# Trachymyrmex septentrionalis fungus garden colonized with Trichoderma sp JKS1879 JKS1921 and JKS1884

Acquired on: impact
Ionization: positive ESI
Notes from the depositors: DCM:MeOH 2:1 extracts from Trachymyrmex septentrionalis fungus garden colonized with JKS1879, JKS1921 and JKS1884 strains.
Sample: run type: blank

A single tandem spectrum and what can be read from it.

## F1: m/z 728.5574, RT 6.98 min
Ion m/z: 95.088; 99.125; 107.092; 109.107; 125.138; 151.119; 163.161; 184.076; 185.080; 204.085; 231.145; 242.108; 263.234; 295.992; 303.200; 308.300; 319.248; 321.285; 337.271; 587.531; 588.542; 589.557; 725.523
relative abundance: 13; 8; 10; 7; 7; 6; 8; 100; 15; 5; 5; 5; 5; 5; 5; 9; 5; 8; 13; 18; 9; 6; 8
ion: -; -; -; -; -; -; -; C12H10NO+; -; -; -; -; -; -; -; -; -; -; -; -; -; C39H73O3+ (loss of C2H6NO4P); -

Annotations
F1 (728.5574): Tentative composition C41H79NO7P+. Likely class: Glycerophospholipids.
